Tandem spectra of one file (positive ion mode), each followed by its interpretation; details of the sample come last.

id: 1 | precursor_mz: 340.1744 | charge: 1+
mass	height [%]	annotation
50.0705	4
74.0229	6	C2H4NO2+
95.0847	7	C7H11+
114.0904	6	C6H12NO+
119.0845	8	C9H11+
140.0694	8	C7H10NO2+
155.1048	11
166.0846	7	C9H12NO2+
173.0953	4	C12H13O+
175.1107	25	C12H15O+
179.1048	8
187.1087	5
202.1217	31	C13H16NO+
203.1060	36	C13H15O2+
207.1365	20	C13H19O2+
208.1174	14	C8H18NO5+
212.0904	7	C10H14NO4+
220.0951	7	C12H14NO3+
230.1155	20
234.1474	20	C14H20NO2+
235.1314	13	C14H19O3+
248.1260	12
262.1425	36	C15H20NO3+ loss of C2H6O3
276.1210	9	C15H18NO4+ loss of C2H8O2
280.1535	15	C15H22NO4+ loss of C2H4O2
294.1685	100	C16H24NO4+ loss of CH2O2
308.1486	29	C16H22NO5+ loss of CH4O
308.9345	7
322.2402	7
331.8475	4
Annotation: Likely formula C17H25NO6 ([M+H]+, ion C17H26NO6+). Observed at 4.6 min.

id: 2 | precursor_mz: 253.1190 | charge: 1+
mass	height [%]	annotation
161.0701	3	C9H9N2O+ loss of C3H8O3
189.0649	2	C10H9N2O2+ loss of C2H8O2
193.0966	2	C10H13N2O2+ loss of C2H4O2
194.1042	1	C10H14N2O2+•
221.0911	6	C11H13N2O3+ loss of CH4O
253.1179	100	C12H17N2O4+ (precursor)
Annotation: Likely formula C12H16N2O4 ([M+H]+, ion C12H17N2O4+). Observed at 5.1 min.
Chance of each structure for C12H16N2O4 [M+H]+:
- COC(=O)Nc1cc(C)c(NC(=O)OC)cc1C (in silico) (0.11)
- methyl 3-[5-(3-methoxy-3-oxopropyl)pyrazin-2-yl]propanoate, COC(=O)CCc1cnc(CCC(=O)OC)cn1 (0.07)
- COC(=O)CCc1cnc(CCC(=O)OC)nc1 (0.03)
- none of these (0.79)

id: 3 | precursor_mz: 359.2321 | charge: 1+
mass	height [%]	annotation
96.0801	2	C6H10N+
107.0849	6	C8H11+
122.0956	4	C8H12N+
133.1005	6	C10H13+
135.0798	12	C9H11O+
136.1114	2	C9H14N+
149.0954	9	C10H13O+
160.1114	4	C11H14N+
161.0954	9	C11H13O+
164.1062	8	C10H14NO+
176.1060	4	C11H14NO+
178.1217	4	C11H16NO+
188.1061	3	C12H14NO+
196.1326	6	C11H18NO2+
205.1327	44	C12H17N2O+
223.1429	3	C12H19N2O2+
225.1584	2	C12H21N2O2+
233.1273	2	C13H17N2O2+
251.1383	3	C13H19N2O3+
312.1949	5	C20H26NO2+ loss of CH5NO
341.2202	6	C21H29N2O2+ loss of H2O
342.2046	6	C21H28NO3+ loss of NH3
359.2315	100	C21H31N2O3+ (precursor)
Annotation: Ion formula C21H31N2O3+; adduct and structure open. Observed at 4.8 min.

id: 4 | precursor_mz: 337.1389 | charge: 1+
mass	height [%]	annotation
263.1068	1
273.1215	1	C15H17N2O3+ loss of CH2O2 + H2O
274.1059	1	C15H16NO4+ loss of CH5NO2
275.1025	1
275.1382	2	C15H19N2O3+ loss of CH2O3
277.1166	2	C14H17N2O4+ loss of C2H4O2
291.0961	3	C14H15N2O5+ loss of C2H6O
291.1323	4	C15H19N2O4+ loss of CH2O2
292.1169	2	C15H18NO5+ loss of CH3NO
293.1115	1	C14H17N2O5+ loss of C2H4O
293.1479	2	C15H21N2O4+ loss of CO2
301.0808	1
301.1166	2	C16H17N2O4+ loss of 2 H2O
302.1009	1	C16H16NO5+ loss of H2O + NH3
305.1127	1	C15H17N2O5+ loss of CH4O
309.1076	1	C14H17N2O6+ loss of C2H4
319.0916	5
319.1277	21	C16H19N2O5+ loss of H2O
319.1635	2
320.1099	3
337.1387	100	C16H21N2O6+ (precursor)
Annotation: Best ion formula, uncertain: C16H21N2O6+. Observed at 1.9 min.

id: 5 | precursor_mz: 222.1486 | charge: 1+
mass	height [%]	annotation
108.0801	4	C7H10N+
110.0960	1	C7H12N+
122.0958	1	C8H12N+
150.0908	10	C9H12NO+ loss of C4H8O
179.1060	2	C11H15O2+ loss of C2H5N
194.1174	1	C11H16NO2+ loss of C2H4
194.1532	2	C12H20NO+ loss of CO
204.1015	1
204.1375	4	C13H18NO+ loss of H2O
205.1215	1	C13H17O2+ loss of NH3
217.0641	1
222.1478	100	C13H20NO2+ (precursor)
Annotation: Ion formula C13H20NO2+; adduct and structure open. Observed at 3.3 min.

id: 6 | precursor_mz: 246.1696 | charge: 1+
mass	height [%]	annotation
85.0279	69	C4H5O2+
187.0957	100	C9H15O4+ loss of C3H9N
218.0811	35
218.1173	30
228.1023	43
Annotation: Ion formula C12H24NO4+; adduct and structure open. Observed at 2.8 min.

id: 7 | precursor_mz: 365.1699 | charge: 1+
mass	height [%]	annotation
165.0028	1
291.1324	1	C15H19N2O4+ loss of C3H6O2
301.1177	1	C16H17N2O4+ loss of C2H8O2
305.1130	1
305.1479	1	C16H21N2O4+ loss of C2H4O2
315.1324	1	C17H19N2O4+ loss of CH6O2
319.1265	2	C16H19N2O5+ loss of C2H6O
319.1652	1
321.1789	1	C17H25N2O4+ loss of CO2
329.1494	1
333.1079	2
333.1433	12	C17H21N2O5+ loss of CH4O
337.1782	1
347.1217	3
347.1596	12	C18H23N2O5+ loss of H2O
347.1972	1
365.1708	100	C18H25N2O6+ (precursor)
Annotation: Ion formula C18H25N2O6+; adduct and structure open. Observed at 3.3 min.

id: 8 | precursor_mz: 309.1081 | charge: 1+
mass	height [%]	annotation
124.1115	1	C8H14N+
180.0645	1	C9H10NO3+
180.1011	1	C10H14NO2+
221.1161	5	C13H17O3+ loss of CN2O3
245.0922	1
246.0750	1	C13H12NO4+ loss of CH5NO2
247.1083	2
249.0867	1	C12H13N2O4+ loss of C2H4O2
253.1423	4
263.1027	4
263.1394	2
263.1739	2
264.0871	1
265.1172	2	C13H17N2O4+ loss of CO2
265.1551	1
273.0865	6	C14H13N2O4+ loss of 2 H2O
273.1230	1
277.1172	1
281.1138	2
291.0972	25	C14H15N2O5+ loss of H2O
291.1336	9
292.0822	1
309.1085	100	C14H17N2O6+ (precursor)
Annotation: Ion formula C14H17N2O6+; adduct and structure open. Observed at 1.2 min.
Chance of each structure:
- Indicaxanthin, O=C([O-])C1=CC(=CC=[N+]2CCCC2C(=O)O)CC(C(=O)O)N1 as [M+H]+ (0.21)
- O=C(O)C1=NC(C(=O)O)CC(C=CNC(CCCO)C(=O)O)=C1 as [M+H-H2O]+ (0.04)
- none of these (0.75)

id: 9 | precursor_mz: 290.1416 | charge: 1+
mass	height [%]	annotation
85.0282	2	C4H5O2+
99.0436	25	C5H7O2+
231.0681	6	C10H15O4S+ loss of C3H9N
266.0132	2
272.1646	2
290.1407	100	C13H24NO4S+ (precursor)
Annotation: Ion formula C13H24NO4S+; adduct and structure open. Observed at 3.2 min.

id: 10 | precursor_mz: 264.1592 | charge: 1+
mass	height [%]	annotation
144.0650	40	C6H10NO3+
190.0706	9
246.1117	3
264.1584	100	C15H22NO3+ (precursor)
Annotation: Ion formula C15H22NO3+; adduct and structure open. Observed at 1.2 min.

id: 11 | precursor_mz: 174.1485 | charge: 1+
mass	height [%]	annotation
114.1272	100	C7H16N+ loss of C2H4O2
174.1481	84	C9H20NO2+ (precursor)
Annotation: Likely formula C9H19NO2 ([M+H]+, ion C9H20NO2+). Class: Carboxylic acids and derivatives. Observed at 3.1 min.
Chance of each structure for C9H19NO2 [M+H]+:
- 3-(hexylamino)propanoic acid, CCCCCCNCCC(=O)O (0.09)
- Imagabalin, CCCC(C)CC(N)CC(=O)O (0.07)
- none of these (0.84)

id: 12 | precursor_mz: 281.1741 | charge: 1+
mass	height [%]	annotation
258.2130	1
263.1633	11	C16H23O3+ loss of H2O
264.1666	2
264.2313	2
265.2343	1
272.2104	1
281.1738	100	C16H25O4+ (precursor)
Annotation: Ion formula C16H25O4+; adduct and structure open. Observed at 4.9 min.

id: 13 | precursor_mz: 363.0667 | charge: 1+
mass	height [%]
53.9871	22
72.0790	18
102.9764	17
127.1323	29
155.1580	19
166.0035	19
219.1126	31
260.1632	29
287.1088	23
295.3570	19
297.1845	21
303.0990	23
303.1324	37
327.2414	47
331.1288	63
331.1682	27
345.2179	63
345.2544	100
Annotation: No confident match or formula. Observed at 4.9 min.

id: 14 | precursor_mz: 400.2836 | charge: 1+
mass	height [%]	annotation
81.0694	1	C6H9+
93.0692	1	C7H9+
94.0643	1	C6H8N+
96.0801	4	C6H10N+
107.0856	1	C8H11+
119.0844	1	C9H11+
133.1006	2	C10H13+
135.1159	1	C10H15+
141.8597	1
143.9900	1
145.1005	1	C11H13+
159.1163	2	C12H15+
160.1105	1	C11H14N+
167.1042	1
171.1154	1	C13H15+
178.1216	2	C11H16NO+
188.1418	2	C13H18N+
192.1372	2	C12H18NO+
204.1370	2	C13H18NO+
220.1315	1	C13H18NO2+
222.1476	3	C13H20NO2+
302.2104	1	C19H28NO2+ loss of C6H10O
316.2264	3	C20H30NO2+ loss of C5H8O
364.2616	5	C25H34NO+ loss of 2 H2O
382.1408	1
382.1796	1
382.2727	18	C25H36NO2+ loss of H2O
386.1414	1
400.2840	100	C25H38NO3+ (precursor)
Annotation: Ion formula C25H38NO3+; adduct and structure open. Observed at 3.7 min.

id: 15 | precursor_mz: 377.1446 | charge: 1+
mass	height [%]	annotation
243.0867	100	C12H11N4O2+ (*n1c2nc(=O)[nH]c(=O)c-2nc2cc(C)c(C)cc21)
359.1307	8
Annotation: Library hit: Riboflavin; C17H20N4O6; [M+H]+; Cc1cc2nc3c(=O)[nH]c(=O)nc-3n(CC(O)C(O)C(O)CO)c2cc1C. Observed at 3.3 min.

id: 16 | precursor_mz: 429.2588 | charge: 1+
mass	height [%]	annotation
147.0801	4	C10H11O+
147.1161	5	C11H15+
148.0750	6	C9H10NO+
166.0854	13	C9H12NO2+
175.1111	8	C12H15O+
184.0967	6	C9H14NO3+
192.1382	7	C12H18NO+
202.1061	6	C9H16NO4+
357.2170	5
369.1336	5
375.2267	24	C21H31N2O4+ loss of 3 H2O
382.2237	6
383.1538	6
393.2365	71	C21H33N2O5+ loss of 2 H2O
411.1521	8
411.1908	9
411.2475	100	C21H35N2O6+ loss of H2O
429.2540	23	C21H37N2O7+ (precursor)
Annotation: Likely formula C21H36N2O7 ([M+H]+, ion C21H37N2O7+). Observed at 3.7 min.

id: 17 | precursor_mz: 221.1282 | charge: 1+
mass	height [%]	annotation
175.0748	1	C11H11O2+ loss of CH6N2
175.1224	4	C11H15N2+ loss of CH2O2
193.0987	1
193.1332	1	C11H17N2O+ loss of CO
203.1174	22	C12H15N2O+ loss of H2O
221.1279	100	C12H17N2O2+ (precursor)
Annotation: Ion formula C12H17N2O2+; adduct and structure open. Observed at 2.2 min.

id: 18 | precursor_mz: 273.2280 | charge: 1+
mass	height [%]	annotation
64.9587	1
70.0647	4	C4H8N+
74.0659	1
102.0410	1
102.0471	1
105.0688	1	C8H9+
113.0700	3	C5H9N2O+
130.0974	1	C5H12N3O+
164.1849	1
165.1653	1
196.1690	12	C12H22NO+ loss of CH7N3O
199.1107	1
213.0896	1
227.1057	1
229.8820	1
231.2067	1	C12H27N2O2+ loss of CH2N2
239.1747	12
242.1049	3
245.0937	1
245.1297	2
247.0162	1
252.0346	1
253.0641	1
255.1124	1
255.1523	1
255.2167	6	C13H27N4O+ loss of H2O
256.0973	1
256.2013	8	C13H26N3O2+ loss of NH3
258.1003	1
258.7463	1
261.0699	1
267.0804	1
273.2271	100	C13H29N4O2+ (precursor)
Annotation: Ion formula C13H29N4O2+; adduct and structure open. Observed at 4.4 min.
Chance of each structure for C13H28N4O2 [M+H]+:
- CCCCCCCNC(CCCNC(=N)N)C(=O)O (0.33)
- CCCCCC(C)NC(CCCNC(=N)N)C(=O)O (0.11)
- none of these (0.56)

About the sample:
Source given for the study: environmental samples
Mass spectrometer: LTQ Orbitrap Elite
Preparation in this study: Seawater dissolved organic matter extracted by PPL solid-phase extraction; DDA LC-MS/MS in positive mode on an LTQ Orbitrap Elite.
This injection: method: positive mode DDA LC-MS/MS, LTQ Orbitrap Elite; extract: PPL solid-phase extraction; material: seawater dissolved organic matter; setting: coastal pier, diel sampling
Dataset: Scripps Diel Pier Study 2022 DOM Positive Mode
Tags: DOM, Non-targeted LC-MS/MS, marine, diel
